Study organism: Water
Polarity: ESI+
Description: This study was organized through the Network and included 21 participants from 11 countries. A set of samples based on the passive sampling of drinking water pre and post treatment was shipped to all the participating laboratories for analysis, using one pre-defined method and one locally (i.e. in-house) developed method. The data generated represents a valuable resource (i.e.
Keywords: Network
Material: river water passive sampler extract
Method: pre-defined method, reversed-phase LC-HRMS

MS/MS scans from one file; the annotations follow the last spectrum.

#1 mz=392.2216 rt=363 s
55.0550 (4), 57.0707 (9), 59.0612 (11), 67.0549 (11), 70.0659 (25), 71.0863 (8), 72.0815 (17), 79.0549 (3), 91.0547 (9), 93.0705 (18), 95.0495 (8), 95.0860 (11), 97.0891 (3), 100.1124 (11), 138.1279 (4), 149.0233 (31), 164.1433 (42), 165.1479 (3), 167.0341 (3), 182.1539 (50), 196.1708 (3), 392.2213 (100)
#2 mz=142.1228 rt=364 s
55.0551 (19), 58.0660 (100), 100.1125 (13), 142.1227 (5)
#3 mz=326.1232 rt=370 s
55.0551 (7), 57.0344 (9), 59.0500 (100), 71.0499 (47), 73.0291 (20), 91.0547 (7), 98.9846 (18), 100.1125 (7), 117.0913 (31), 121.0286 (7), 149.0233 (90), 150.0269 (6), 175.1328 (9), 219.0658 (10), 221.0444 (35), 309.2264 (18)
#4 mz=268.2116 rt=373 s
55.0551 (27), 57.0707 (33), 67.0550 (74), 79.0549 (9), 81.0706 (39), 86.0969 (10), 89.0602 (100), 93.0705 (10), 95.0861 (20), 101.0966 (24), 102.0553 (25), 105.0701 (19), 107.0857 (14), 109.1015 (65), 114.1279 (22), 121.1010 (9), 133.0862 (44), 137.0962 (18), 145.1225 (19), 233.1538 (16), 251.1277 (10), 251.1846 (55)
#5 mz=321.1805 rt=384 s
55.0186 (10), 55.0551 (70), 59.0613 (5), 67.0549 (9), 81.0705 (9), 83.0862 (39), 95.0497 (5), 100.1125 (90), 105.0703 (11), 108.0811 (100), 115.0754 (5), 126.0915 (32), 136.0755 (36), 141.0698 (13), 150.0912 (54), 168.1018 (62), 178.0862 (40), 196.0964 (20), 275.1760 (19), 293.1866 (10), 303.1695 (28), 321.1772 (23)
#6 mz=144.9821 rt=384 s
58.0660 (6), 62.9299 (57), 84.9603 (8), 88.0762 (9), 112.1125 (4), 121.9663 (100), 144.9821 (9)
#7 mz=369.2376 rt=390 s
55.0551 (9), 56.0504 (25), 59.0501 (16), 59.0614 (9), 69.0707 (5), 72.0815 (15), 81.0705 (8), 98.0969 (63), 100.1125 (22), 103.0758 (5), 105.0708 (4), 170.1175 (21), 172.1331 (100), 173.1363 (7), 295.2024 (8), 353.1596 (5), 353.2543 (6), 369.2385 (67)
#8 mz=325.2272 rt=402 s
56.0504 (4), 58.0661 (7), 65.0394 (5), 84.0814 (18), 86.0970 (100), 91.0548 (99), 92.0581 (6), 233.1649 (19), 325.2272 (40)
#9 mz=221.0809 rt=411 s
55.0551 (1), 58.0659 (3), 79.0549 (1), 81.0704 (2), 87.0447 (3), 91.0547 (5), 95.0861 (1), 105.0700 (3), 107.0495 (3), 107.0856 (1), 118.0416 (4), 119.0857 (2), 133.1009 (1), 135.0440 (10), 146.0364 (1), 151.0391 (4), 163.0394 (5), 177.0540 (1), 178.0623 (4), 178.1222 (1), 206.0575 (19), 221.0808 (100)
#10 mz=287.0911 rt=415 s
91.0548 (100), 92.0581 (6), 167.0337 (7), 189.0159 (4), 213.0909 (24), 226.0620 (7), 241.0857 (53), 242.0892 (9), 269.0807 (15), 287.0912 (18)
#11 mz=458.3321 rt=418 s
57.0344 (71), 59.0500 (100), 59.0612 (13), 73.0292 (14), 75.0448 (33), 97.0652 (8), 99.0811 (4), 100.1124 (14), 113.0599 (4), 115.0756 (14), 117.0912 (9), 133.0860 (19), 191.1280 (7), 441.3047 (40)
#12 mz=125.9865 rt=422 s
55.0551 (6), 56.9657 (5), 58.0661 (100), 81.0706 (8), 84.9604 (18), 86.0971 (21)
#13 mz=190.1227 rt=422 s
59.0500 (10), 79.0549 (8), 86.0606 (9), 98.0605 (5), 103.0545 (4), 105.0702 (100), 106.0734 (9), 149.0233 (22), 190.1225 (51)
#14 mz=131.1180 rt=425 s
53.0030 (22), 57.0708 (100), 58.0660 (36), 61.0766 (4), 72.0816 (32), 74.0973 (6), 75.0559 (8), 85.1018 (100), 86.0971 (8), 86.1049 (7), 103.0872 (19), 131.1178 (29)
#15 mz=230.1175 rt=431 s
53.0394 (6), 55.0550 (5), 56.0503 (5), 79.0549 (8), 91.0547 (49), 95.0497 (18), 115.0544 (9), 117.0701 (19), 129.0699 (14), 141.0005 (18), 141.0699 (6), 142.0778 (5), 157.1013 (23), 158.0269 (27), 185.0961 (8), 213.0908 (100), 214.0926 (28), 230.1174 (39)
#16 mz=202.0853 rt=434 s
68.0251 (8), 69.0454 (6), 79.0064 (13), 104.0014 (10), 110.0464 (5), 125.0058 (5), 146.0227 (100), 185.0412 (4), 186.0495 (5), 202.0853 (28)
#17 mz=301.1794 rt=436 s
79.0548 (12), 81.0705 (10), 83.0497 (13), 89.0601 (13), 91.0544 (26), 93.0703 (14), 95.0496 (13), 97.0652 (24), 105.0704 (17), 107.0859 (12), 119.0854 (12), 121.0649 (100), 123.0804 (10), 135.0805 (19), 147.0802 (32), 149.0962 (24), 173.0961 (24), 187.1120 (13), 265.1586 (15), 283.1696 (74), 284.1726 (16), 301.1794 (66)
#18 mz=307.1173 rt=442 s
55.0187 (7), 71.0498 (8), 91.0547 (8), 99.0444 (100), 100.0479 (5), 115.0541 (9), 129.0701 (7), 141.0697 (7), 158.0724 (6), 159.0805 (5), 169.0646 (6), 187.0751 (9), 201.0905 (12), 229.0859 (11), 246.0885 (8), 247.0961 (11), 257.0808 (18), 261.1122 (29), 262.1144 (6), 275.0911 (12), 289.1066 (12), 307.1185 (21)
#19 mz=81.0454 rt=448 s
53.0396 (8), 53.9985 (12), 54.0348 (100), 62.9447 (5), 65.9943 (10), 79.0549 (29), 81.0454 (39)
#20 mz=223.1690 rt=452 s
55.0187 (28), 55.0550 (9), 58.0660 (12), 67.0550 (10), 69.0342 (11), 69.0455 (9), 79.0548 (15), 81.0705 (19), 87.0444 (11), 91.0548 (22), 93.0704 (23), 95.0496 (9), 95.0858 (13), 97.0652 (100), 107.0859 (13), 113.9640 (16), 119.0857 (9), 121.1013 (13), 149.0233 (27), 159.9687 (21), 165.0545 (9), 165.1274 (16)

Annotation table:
1 (392.2216): [M]+ of C25H30NO3: Trospium, O=C(OC1CC2CCC(C1)[N+]21CCCC1)C(O)(c1ccccc1)c1ccccc1, or an isomer much like it. Likely class: Benzene and substituted derivatives.
Peaks: 55.0550: C4H7+; 57.0707: C4H9+; 67.0549: C5H7+; 70.0659: C4H8N+; 71.0863: C5H11+; 72.0815: C4H10N+; 79.0549: C6H7+; 91.0547: C7H7+; 93.0705: C7H9+; 95.0495: C6H7O+; 95.0860: C7H11+; 100.1124: C6H14N+; 138.1279: C9H16N+; 149.0233: C8H5O3+; 164.1433: C11H18N+; 182.1539: C11H20NO+; 196.1708: C12H22NO+; 392.2213: C25H30NO3+ precursor
Ranked candidates for C25H30NO3 [M]+: Trospium, O=C(OC1CC2CCC(C1)[N+]21CCCC1)C(O)(c1ccccc1)c1ccccc1 (12%); none of these (88%)
2 (142.1228): Composition C8H16NO+; not identified further.
Peaks: 55.0551: C4H7+ (loss of C4H9NO); 58.0660: C3H8N+ (loss of C5H8O); 100.1125: C6H14N+ (loss of C2H2O); 142.1227: C8H16NO+ precursor
3 (326.1232): C15H20NO7+; most likely C15H16O7 as [M+NH4]+. No structure assigned.
Peaks: 55.0551: C4H7+; 57.0344: C3H5O+; 59.0500: C3H7O+; 71.0499: C4H7O+; 73.0291: C3H5O2+; 91.0547: C7H7+; 117.0913: C6H13O2+; 121.0286: C7H5O2+; 149.0233: C8H5O3+; 219.0658: C12H11O4+; 221.0444: C11H9O5+
4 (268.2116): Composition C12H30NO5+; not identified further. Likely class: Organooxygen compounds.
Peaks: 55.0551: C4H7+; 57.0707: C4H9+; 67.0550: C5H7+; 79.0549: C6H7+; 81.0706: C6H9+; 89.0602: C4H9O2+; 93.0705: C7H9+; 95.0861: C7H11+; 101.0966: C6H13O+; 105.0701: C8H9+; 107.0857: C8H11+; 109.1015: C8H13+; 121.1010: C9H13+; 133.0862: C6H13O3+; 137.0962: C9H13O+; 145.1225: C8H17O2+
5 (321.1805): Composition C17H25N2O4+; not identified further.
Peaks: 55.0186: C3H3O+; 55.0551: C4H7+; 59.0613: C2H7N2+; 67.0549: C5H7+; 81.0705: C6H9+; 83.0862: C6H11+; 95.0497: C6H7O+; 100.1125: C6H14N+; 105.0703: C8H9+; 108.0811: C7H10N+; 115.0754: C6H11O2+; 126.0915: C7H12NO+; 136.0755: C8H10NO+; 141.0698: C11H9+; 150.0912: C9H12NO+; 168.1018: C9H14NO2+; 178.0862: C10H12NO2+; 196.0964: C10H14NO3+; 275.1760: C16H23N2O2+ (loss of CH2O2); 293.1866: C16H25N2O3+ (loss of CO)
6 (144.9821): No annotation.
7 (369.2376): [M+H]+ of C19H32N2O5: Perindopril, CCCC(NC(C)C(=O)N1C(C(=O)O)CC2CCCCC21)C(=O)OCC, or an isomer much like it. Likely class: Carboxylic acids and derivatives.
Peaks: 55.0551: C4H7+; 56.0504: C3H6N+; 59.0501: C3H7O+; 59.0614: C2H7N2+; 69.0707: C5H9+; 72.0815: C4H10N+; 81.0705: C6H9+; 98.0969: C6H12N+; 100.1125: C6H14N+; 103.0758: C5H11O2+; 105.0708: C8H9+; 170.1175: C9H16NO2+; 172.1331: C9H18NO2+; 295.2024: C16H27N2O3+ (loss of C3H6O2); 369.2385: C19H33N2O5+ precursor
Ranked candidates for C19H32N2O5 [M+H]+: Perindopril, CCCC(NC(C)C(=O)N1C(C(=O)O)CC2CCCCC21)C(=O)OCC (13%); none of these (87%)
8 (325.2272): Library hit: Denatonium; C21H29N2O; [M]+; CC[N+](CC)(CC(=O)Nc1c(C)cccc1C)Cc1ccccc1.
Peaks: 56.0504: C3H6N+; 58.0661: C3H8N+; 84.0814: C5H10N+; 86.0970: C5H12N+; 91.0548: C7H7+ benzyl/tropylium; 233.1649: C14H21N2O+ (loss of C7H8); 325.2272: C21H29N2O+ precursor
9 (221.0809): C12H13O4+; most likely C12H12O4 as [M+H]+. No structure assigned.
Peaks: 55.0551: C4H7+; 79.0549: C6H7+; 81.0704: C6H9+; 87.0447: C4H7O2+; 91.0547: C7H7+; 105.0700: C8H9+; 107.0495: C7H7O+; 107.0856: C8H11+; 118.0416: C8H6O+•; 119.0857: C9H11+; 133.1009: C10H13+ (loss of C2O4); 135.0440: C8H7O2+ (loss of C4H6O2); 151.0391: C8H7O3+ (loss of C4H6O); 163.0394: C9H7O3+ (loss of C3H6O); 178.0623: C10H10O3+•; 206.0575: C11H10O4+•; 221.0808: C12H13O4+ precursor
Ranked candidates for C12H12O4 [M+H]+: 3,7-dimethoxy-2-methylchromen-4-one, COc1ccc2c(=O)c(OC)c(C)oc2c1 (11%); none of these (89%)
10 (287.0911): C16H15O5+; most likely C16H14O5 as [M+H]+. No structure assigned.
Peaks: 91.0548: C7H7+; 167.0337: C8H7O4+; 213.0909: C14H13O2+ (loss of C2H2O3); 241.0857: C15H13O3+ (loss of CH2O2); 269.0807: C16H13O4+ (loss of H2O); 287.0912: C16H15O5+ precursor
11 (458.3321): C21H48NO9+; most likely C21H44O9 as [M+NH4]+. No structure assigned. Likely class: Organooxygen compounds.
Peaks: 57.0344: C3H5O+; 59.0500: C3H7O+; 73.0292: C3H5O2+; 75.0448: C3H7O2+; 97.0652: C6H9O+; 99.0811: C6H11O+; 113.0599: C6H9O2+; 115.0756: C6H11O2+; 117.0912: C6H13O2+; 133.0860: C6H13O3+; 191.1280: C9H19O4+
Ranked candidates for C21H44O9 [M+NH4]+: CC(O)COC(C)COCC(COCC(C)OCC(C)O)OCC(C)OCC(C)O (18%); CC(CO)OCC(C)OCC(C)OCC(C)OCC(C)OCC(C)OCC(O)CO (9%); CC(O)COC(CO)COC(C)COC(C)COC(C)COC(C)COC(C)CO (in silico) (5%); none of these (68%)
12 (125.9865): No confident match or formula.
13 (190.1227): Composition C12H16NO+; not identified further.
Peaks: 59.0500: C3H7O+; 79.0549: C6H7+; 86.0606: C4H8NO+; 98.0605: C5H8NO+ (loss of C7H8); 103.0545: C8H7+ (loss of C4H9NO); 105.0702: C8H9+ (loss of C4H7NO); 190.1225: C12H16NO+ precursor
14 (131.1180): C6H15N2O+; most likely C6H14N2O as [M+H]+. No structure assigned.
Peaks: 53.0030: C3HO+ (loss of C3H14N2); 57.0708: C4H9+ (loss of C2H6N2O); 58.0660: C3H8N+ (loss of C3H7NO); 61.0766: C2H9N2+ (loss of C4H6O); 72.0816: C4H10N+ (loss of C2H5NO); 74.0973: C4H12N+ (loss of C2H3NO); 75.0559: C2H7N2O+ (loss of C4H8); 86.0971: C5H12N+ (loss of CH3NO); 103.0872: C4H11N2O+ (loss of C2H4); 131.1178: C6H15N2O+ precursor
Ranked candidates for C6H14N2O [M+H]+: N-butyl-N-ethylnitrous amide, CCCCN(CC)N=O (31%); none of these (69%)
15 (230.1175): Composition C14H16NO2+; not identified further.
Peaks: 53.0394: C4H5+; 55.0550: C4H7+; 56.0503: C3H6N+; 79.0549: C6H7+; 91.0547: C7H7+; 95.0497: C6H7O+; 115.0544: C9H7+; 117.0701: C9H9+; 129.0699: C10H9+; 141.0699: C11H9+ (loss of C3H7NO2); 157.1013: C12H13+ (loss of C2H3NO2); 185.0961: C13H13O+ (loss of CH3NO); 213.0908: C14H13O2+ (loss of NH3); 230.1174: C14H16NO2+ precursor
16 (202.0853): Composition C7H13ClN5+; not identified further. Likely class: Triazines.
Peaks: 69.0454: C3H5N2+; 202.0853: C7H13ClN5+ precursor
17 (301.1794): C19H25O3+; most likely C19H24O3 as [M+H]+. No structure assigned.
Peaks: 79.0548: C6H7+; 81.0705: C6H9+; 83.0497: C5H7O+; 91.0544: C7H7+; 93.0703: C7H9+; 95.0496: C6H7O+; 97.0652: C6H9O+; 105.0704: C8H9+; 107.0859: C8H11+; 119.0854: C9H11+; 121.0649: C8H9O+; 123.0804: C8H11O+; 135.0805: C9H11O+; 147.0802: C10H11O+; 149.0962: C10H13O+; 173.0961: C12H13O+; 187.1120: C13H15O+; 265.1586: C19H21O+ (loss of 2 H2O); 283.1696: C19H23O2+ (loss of H2O); 301.1794: C19H25O3+ precursor
Ranked candidates for C19H24O3 [M+H]+: CC12C=CC(=O)C=C1CCC1C2C(O)CC2(C)C(=O)CCC12 (14%); CC12C=CC(=O)CC1=CC(O)C1C2CCC2(C)C(=O)CCC12 (4%); CC12C=CC(=O)C=C1CCC1C2CC(O)C2(C)C(=O)CCC12 (3%); 14-Hydroxyandrosta-1,4-diene-3,17-dione, CC12C=CC(=O)C=C1CCC1C2CCC2(C)C(=O)CCC12O (3%); none of these (76%)
18 (307.1173): Composition C16H19O6+; not identified further.
Peaks: 55.0187: C3H3O+; 71.0498: C4H7O+; 91.0547: C7H7+; 99.0444: C5H7O2+; 115.0541: C9H7+; 129.0701: C10H9+; 141.0697: C11H9+; 159.0805: C11H11O+; 169.0646: C12H9O+; 187.0751: C12H11O2+; 201.0905: C13H13O2+; 229.0859: C14H13O3+ (loss of C2H6O3); 247.0961: C14H15O4+ (loss of C2H4O2); 257.0808: C15H13O4+ (loss of CH6O2); 261.1122: C15H17O4+ (loss of CH2O2); 275.0911: C15H15O5+ (loss of CH4O); 307.1185: C16H19O6+ precursor
19 (81.0454): No annotation.
20 (223.1690): C14H23O2+; most likely C14H22O2 as [M+H]+. No structure assigned.
Peaks: 55.0187: C3H3O+; 55.0550: C4H7+; 67.0550: C5H7+; 69.0342: C4H5O+; 79.0548: C6H7+; 81.0705: C6H9+; 87.0444: C4H7O2+; 91.0548: C7H7+; 93.0704: C7H9+; 95.0496: C6H7O+; 95.0858: C7H11+; 97.0652: C6H9O+; 107.0859: C8H11+; 119.0857: C9H11+; 121.1013: C9H13+; 165.1274: C11H17O+ (loss of C3H6O)
